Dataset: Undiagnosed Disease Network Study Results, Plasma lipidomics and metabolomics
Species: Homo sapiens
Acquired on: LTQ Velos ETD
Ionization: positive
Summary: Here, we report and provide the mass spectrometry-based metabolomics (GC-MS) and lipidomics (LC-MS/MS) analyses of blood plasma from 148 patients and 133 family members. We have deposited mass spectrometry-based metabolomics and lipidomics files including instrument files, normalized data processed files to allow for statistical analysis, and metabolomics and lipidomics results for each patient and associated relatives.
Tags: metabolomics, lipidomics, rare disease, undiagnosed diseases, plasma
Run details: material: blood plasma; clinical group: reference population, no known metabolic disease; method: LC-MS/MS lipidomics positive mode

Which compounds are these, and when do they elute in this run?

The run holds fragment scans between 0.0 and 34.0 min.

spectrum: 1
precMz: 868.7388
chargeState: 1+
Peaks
91.0541, 3;
95.0854, 8 [C7H11+];
109.1012, 6 [C8H13+];
119.0856, 4;
123.1169, 5 [C9H15+];
131.0857, 4;
133.1014, 3;
201.1643, 3;
211.2060, 7 [C14H27O+];
239.2375, 6 [C16H31O+];
285.2426, 5 [C17H33O3+];
293.2266, 4 [C22H29+];
311.2373, 6 [C22H31O+];
313.2741, 6 [C19H37O3+];
317.2093, 8;
523.4730, 100 [C33H63O4+];
595.4734, 27 [C39H63O4+];
623.5047, 24 [C41H67O4+]
Result: Lipid: TG 52:6 (C55H94O6, [M+NH4]+). Sum composition; the individual chains are not resolved. tR 26.9 min.

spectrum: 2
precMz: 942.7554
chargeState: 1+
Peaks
91.0541, 70 [C7H7+];
93.0698, 58 [C7H9+];
95.0854, 72 [C7H11+];
105.0699, 51 [C8H9+];
107.0856, 42 [C8H11+];
109.1013, 40 [C8H13+];
117.0701, 41 [C9H9+];
119.0857, 69 [C9H11+];
121.1014, 52 [C9H13+];
131.0858, 60 [C10H11+];
133.1014, 60 [C10H13+];
135.1171, 32 [C10H15+];
145.1015, 42 [C11H13+];
147.1172, 37 [C11H15+];
161.1329, 32 [C12H17+];
201.1643, 35 [C15H21+];
203.1799, 43 [C15H23+];
317.2095, 36;
337.2746, 100 [C21H37O3+];
597.4892, 50 [C39H65O4+];
621.4886, 38 [C41H65O4+];
623.5055, 39 [C41H67O4+]
Result: [M+NH4]+ of TG 58:11, C61H96O6 (rule-based lipid annotation). Sum composition; the individual chains are not resolved. tR 26.2 min.

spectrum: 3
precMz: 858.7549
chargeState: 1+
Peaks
93.0698, 4 [C7H9+];
95.0855, 17 [C7H11+];
97.1011, 4 [C7H13+];
109.1013, 12 [C8H13+];
121.1014, 8 [C9H13+];
123.1171, 10 [C9H15+];
133.1015, 4 [C10H13+];
135.1172, 6 [C10H15+];
137.1328, 6 [C10H17+];
149.1329, 4 [C11H17+];
163.1486, 5 [C12H19+];
225.2220, 6 [C15H29O+];
245.2270, 5 [C18H29+];
263.2377, 15 [C18H31O+];
337.2747, 5 [C21H37O3+];
559.4744, 5 [C36H63O4+];
561.4893, 100 [C36H65O4+];
563.5040, 5 [C36H67O4+];
573.4891, 9 [C37H65O4+];
585.4891, 4 [C38H65O4+];
587.5048, 8 [C38H67O4+];
599.5051, 46 [C39H67O4+]
Result: triacylglycerol; TG 51:4; C54H96O6; [M+NH4]+. Only the total of carbons and double bonds is known. tR 27.1 min.

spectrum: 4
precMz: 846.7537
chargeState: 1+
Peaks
93.0698, 5 [C7H9+];
95.0853, 25 [C7H11+];
97.1010, 8 [C7H13+];
109.1011, 17 [C8H13+];
111.1168, 5 [C8H15+];
121.1012, 13 [C9H13+];
123.1169, 14 [C9H15+];
135.1170, 13 [C10H15+];
137.1327, 9 [C10H17+];
149.1327, 7 [C11H17+];
237.2216, 11 [C16H29O+];
239.2376, 10 [C16H31O+];
263.2374, 14 [C18H31O+];
265.2528, 7 [C18H33O+];
313.2743, 8 [C19H37O3+];
547.4731, 40 [C35H63O4+];
549.4882, 100 [C35H65O4+];
551.5040, 11 [C35H67O4+];
573.4881, 83 [C37H65O4+];
575.5040, 64 [C37H67O4+];
577.5186, 8 [C37H69O4+];
601.5197, 31 [C39H69O4+]
Result: Lipid: TG 50:3 (C53H96O6, [M+NH4]+). Only the total of carbons and double bonds is known. tR 27.3 min.

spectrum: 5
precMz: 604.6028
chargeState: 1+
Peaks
282.2810, 9;
574.6348, 18;
586.5935, 100 [C40H76NO+ loss of H2O];
587.3721, 4
Result: Composition C40H78NO2+; not identified further. Confidence 0.99. tR 24.5 min.

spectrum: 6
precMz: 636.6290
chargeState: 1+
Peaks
93.8841, 6;
102.0086, 6;
133.0865, 6;
200.9101, 6;
213.0693, 6;
216.0235, 6;
250.2545, 13 [C17H32N+];
252.2689, 10 [C17H34N+];
264.2694, 79 [C18H34N+];
282.2800, 27 [C18H36NO+];
283.2647, 23 [C18H35O2+];
284.0329, 6;
300.2885, 12;
309.2780, 22 [C20H37O2+];
310.3111, 44 [C20H40NO+];
311.2961, 7 [C20H39O2+];
316.0960, 7;
359.0593, 7;
398.9464, 6;
421.6996, 6;
618.6196, 6 [C41H80NO2+ loss of H2O];
636.6371, 100 [C41H82NO3+ (precursor)]
Result: Level 3: Cer 18:1;O2/23:0 | C41H81NO3 | [M+H]+. Double-bond positions are not determined. tR 24.9 min.

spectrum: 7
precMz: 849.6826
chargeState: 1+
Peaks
146.9822, 7 [C2H5NaO4P+];
666.6171, 98;
790.6107, 100 [C45H86NNaO6P+ loss of C3H9N];
849.6835, 23 [C48H95N2NaO6P+ (precursor)]
Result: [M+Na]+ of SM 43:2;O2, C48H95N2O6P. Confidence 0.99. tR 23.7 min.

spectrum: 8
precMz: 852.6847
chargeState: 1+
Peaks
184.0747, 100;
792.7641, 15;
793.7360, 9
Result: ether phosphatidylcholine; PC O-42:4; C50H94NO7P; [M+H]+. Sum composition; the individual chains are not resolved. tR 23.9 min.

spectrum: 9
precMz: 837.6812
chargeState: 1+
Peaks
146.9822, 14 [C2H5NaO4P+];
654.6179, 100;
655.6210, 35;
778.6100, 44 [C44H86NNaO6P+ loss of C3H9N];
779.6147, 16;
837.6841, 3 [C47H95N2NaO6P+ (precursor)]
Result: C47H95N2NaO6P+; most likely C47H95N2O6P as [M+Na]+. No structure assigned. Confidence 0.99. tR 24.2 min.

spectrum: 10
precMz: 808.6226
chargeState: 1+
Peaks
91.0541, 10 [C7H7+];
93.0698, 7 [C7H9+];
95.0854, 9 [C7H11+];
105.0698, 8 [C8H9+];
107.0856, 7 [C8H11+];
117.0700, 6 [C9H9+];
119.0856, 14 [C9H11+];
121.1013, 9 [C9H13+];
129.0548, 10 [C6H9O3+];
131.0858, 6 [C10H11+];
133.1013, 11 [C10H13+];
135.1170, 5 [C10H15+];
145.1014, 5 [C11H13+];
147.1171, 6 [C11H15+];
157.1015, 5 [C12H13+];
171.1171, 5 [C13H15+];
184.0737, 11 [C5H15NO4P+];
203.1798, 18 [C15H23+];
269.2268, 9 [C20H29+];
350.3786, 24 [C24H48N+];
361.2742, 100 [C23H37O3+];
448.3557, 45 [C24H51NO4P+]
Result: Composition C47H87NO7P+; not identified further. Confidence 0.99. tR 24.1 min.

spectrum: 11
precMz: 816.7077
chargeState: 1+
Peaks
91.0541, 16 [C7H7+];
95.0854, 48 [C7H11+];
97.1011, 15 [C7H13+];
109.1013, 34 [C8H13+];
119.0857, 20 [C9H11+];
121.1014, 24 [C9H13+];
123.1170, 22 [C9H15+];
133.1014, 18 [C10H13+];
135.1171, 17 [C10H15+];
184.0738, 35;
203.1799, 27 [C15H23+];
257.2116, 17 [C15H29O3+];
285.2430, 21 [C17H33O3+];
313.2747, 31 [C19H37O3+];
495.4420, 100 [C31H59O4+];
517.4266, 18 [C33H57O4+];
523.4738, 31 [C33H63O4+];
543.4418, 54 [C35H59O4+];
545.4570, 20 [C35H61O4+];
549.4886, 97 [C35H65O4+];
571.4731, 34 [C37H63O4+];
575.5043, 23 [C37H67O4+]
Result: triacylglycerol; TG 48:4; C51H90O6; [M+NH4]+. tR 26.5 min.

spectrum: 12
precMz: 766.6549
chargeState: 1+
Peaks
236.2379, 3;
252.2695, 13 [C17H34N+];
264.2690, 100 [C18H34N+];
265.2725, 10;
282.2798, 12 [C18H36NO+];
588.6098, 5 [C40H78NO+]
Result: C46H88NO7+; most likely C46H89NO8 as [M+H-H2O]+. No structure assigned. Confidence 0.99. tR 23.5 min.

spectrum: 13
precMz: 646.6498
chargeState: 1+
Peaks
264.2693, 13 [C18H34N+];
266.2850, 13 [C18H36N+];
278.2848, 100 [C19H36N+];
279.2880, 8;
296.2953, 22 [C19H38NO+]
Result: Composition C43H84NO2+; not identified further. Confidence 0.99. tR 25.5 min.

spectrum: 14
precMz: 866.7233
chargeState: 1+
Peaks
95.0855, 13 [C7H11+];
109.1012, 10 [C8H13+];
119.0858, 5 [C9H11+];
121.1014, 9 [C9H13+];
123.1169, 6 [C9H15+];
131.0859, 7 [C10H11+];
133.1015, 5 [C10H13+];
135.1172, 9 [C10H15+];
145.1016, 5 [C11H13+];
293.2273, 5 [C22H29+];
311.2371, 5 [C22H31O+];
313.2743, 5 [C19H37O3+];
315.1940, 20;
521.4576, 100 [C33H61O4+];
545.4587, 5 [C35H61O4+];
567.4409, 6 [C37H59O4+];
593.4576, 12 [C39H61O4+];
595.4724, 13 [C39H63O4+];
599.5058, 10 [C39H67O4+];
609.4492, 5 [C39H61O5+];
621.4890, 12 [C41H65O4+];
623.5046, 12 [C41H67O4+]
Result: Lipid: TG 52:7 (C55H92O6, [M+NH4]+). tR 26.4 min.

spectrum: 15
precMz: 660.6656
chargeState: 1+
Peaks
264.2693, 48 [C18H34N+];
282.2835, 4;
292.2954, 23;
396.4544, 4;
630.7187, 16;
642.6915, 100
Result: [M+H-H2O]+ of Cer 18:1;O2/26:0, C44H87NO3 (rule-based lipid annotation). Double-bond positions are not determined. tR 26.1 min.

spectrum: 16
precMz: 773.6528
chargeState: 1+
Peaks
184.0737, 10 [C5H15NO4P+];
264.2689, 52 [C18H34N+];
392.3896, 21 [C26H50NO+];
614.6239, 100 [C42H80NO+];
632.6351, 59 [C42H82NO2+]
Result: Composition C44H90N2O6P+; not identified further. Confidence 1.00. tR 24.4 min.

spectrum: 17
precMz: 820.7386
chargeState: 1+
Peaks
95.0854, 23 [C7H11+];
97.1011, 7 [C7H13+];
109.1012, 18 [C8H13+];
111.1168, 5 [C8H15+];
121.1013, 6 [C9H13+];
123.1170, 12 [C9H15+];
135.1171, 6 [C10H15+];
137.1326, 7 [C10H17+];
149.1328, 4 [C11H17+];
211.2061, 13 [C14H27O+];
239.2372, 11 [C16H31O+];
245.2269, 4 [C18H29+];
263.2374, 12 [C18H31O+];
285.2427, 4 [C17H33O3+];
313.2744, 6 [C19H37O3+];
521.4575, 25 [C33H61O4+];
523.4731, 100 [C33H63O4+];
547.4730, 100 [C35H63O4+];
549.4882, 23 [C35H65O4+];
575.5040, 86 [C37H67O4+];
577.5197, 7 [C37H69O4+];
603.5365, 4 [C39H71O4+]
Result: Lipid: TG 48:2 (C51H94O6, [M+NH4]+). Only the total of carbons and double bonds is known. tR 27.3 min.

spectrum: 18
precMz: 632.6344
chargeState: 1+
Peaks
252.2696, 13 [C17H34N+];
264.2692, 100 [C18H34N+];
266.2849, 7 [C18H36N+];
278.2851, 54 [C19H36N+];
282.2798, 20 [C18H36NO+];
296.2955, 11 [C19H38NO+];
614.6249, 3;
632.6370, 4 [C42H82NO2+ (precursor)]
Result: Fragments are those of a ceramide. Mass fits Cer 42:1;O2, C42H83NO3, as [M+H-H2O]+. Sum composition; the individual chains are not resolved. tR 25.2 min.

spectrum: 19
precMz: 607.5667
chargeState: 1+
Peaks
95.0855, 27 [C7H11+];
97.1011, 15 [C7H13+];
109.1013, 21 [C8H13+];
111.1169, 9 [C8H15+];
123.1170, 13 [C9H15+];
125.1327, 2 [C9H17+];
137.1329, 7 [C10H17+];
151.1485, 3 [C11H19+];
165.1643, 2 [C12H21+];
179.1797, 1;
193.1954, 1 [C14H25+];
249.2584, 4 [C18H33+];
267.2688, 14 [C18H35O+];
495.2684, 1;
607.5669, 100 [C39H75O4+ (precursor)]
Result: Composition C39H75O4+; not identified further. Likely class: Glycerolipids. Confidence 1.00. tR 25.1 min.

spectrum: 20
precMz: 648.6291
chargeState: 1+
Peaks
252.2694, 28 [C17H34N+];
264.2690, 100 [C18H34N+];
282.2798, 18 [C18H36NO+];
630.6203, 5 [C42H80NO2+ loss of H2O]
Result: Cer 18:1;O2/24:1, C42H81NO3, [M+H]+; ceramide by its class-specific fragments. Double-bond positions are not determined. tR 24.9 min.

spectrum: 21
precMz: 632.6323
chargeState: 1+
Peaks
252.2695, 13 [C17H34N+];
253.2729, 6;
264.2693, 100 [C18H34N+];
265.2725, 52;
266.2752, 5;
282.2799, 23 [C18H36NO+];
283.2834, 12;
613.6130, 5;
614.6241, 7 [C42H80NO+ loss of H2O]
Result: Fragments are those of a ceramide. Mass fits Cer 18:1;O2/24:0, C42H83NO3, as [M+H-H2O]+. Double-bond positions are not determined. tR 24.5 min.

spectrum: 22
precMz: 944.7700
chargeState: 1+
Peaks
91.0542, 27 [C7H7+];
93.0698, 26 [C7H9+];
95.0855, 53 [C7H11+];
105.0700, 21 [C8H9+];
107.0856, 21 [C8H11+];
109.1013, 34 [C8H13+];
119.0858, 25 [C9H11+];
121.1015, 28 [C9H13+];
123.1171, 23 [C9H15+];
131.0859, 21 [C10H11+];
133.1015, 26 [C10H13+];
135.1172, 21 [C10H15+];
145.1017, 15 [C11H13+];
147.1173, 19 [C11H15+];
161.1329, 20 [C12H17+];
175.1486, 17 [C13H19+];
263.2377, 32 [C18H31O+];
337.2748, 22 [C21H37O3+];
599.5053, 100 [C39H67O4+];
600.5090, 46;
647.5049, 53 [C43H67O4+];
648.5093, 29 [C43H68O4+•]
Result: Lipid: TG 58:10 (C61H98O6, [M+NH4]+). tR 26.5 min.

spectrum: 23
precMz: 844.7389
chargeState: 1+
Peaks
93.0698, 20 [C7H9+];
95.0854, 39 [C7H11+];
107.0856, 16 [C8H11+];
109.1013, 27 [C8H13+];
121.1014, 30 [C9H13+];
123.1171, 19 [C9H15+];
135.1172, 26 [C10H15+];
149.1329, 14 [C11H17+];
161.1328, 13 [C12H17+];
163.1486, 18 [C12H19+];
243.2112, 16 [C18H27+];
261.2220, 13 [C18H29O+];
311.2588, 15 [C19H35O3+];
313.2746, 33 [C19H37O3+];
545.4572, 25 [C35H61O4+];
547.4741, 33 [C35H63O4+];
549.4888, 100 [C35H65O4+];
551.5050, 23 [C35H67O4+];
571.4736, 78 [C37H63O4+];
573.4888, 46 [C37H65O4+];
575.5045, 35 [C37H67O4+];
599.5054, 20 [C39H67O4+]
Result: Level 3: TG 50:4 | C53H94O6 | [M+NH4]+. tR 27.0 min.
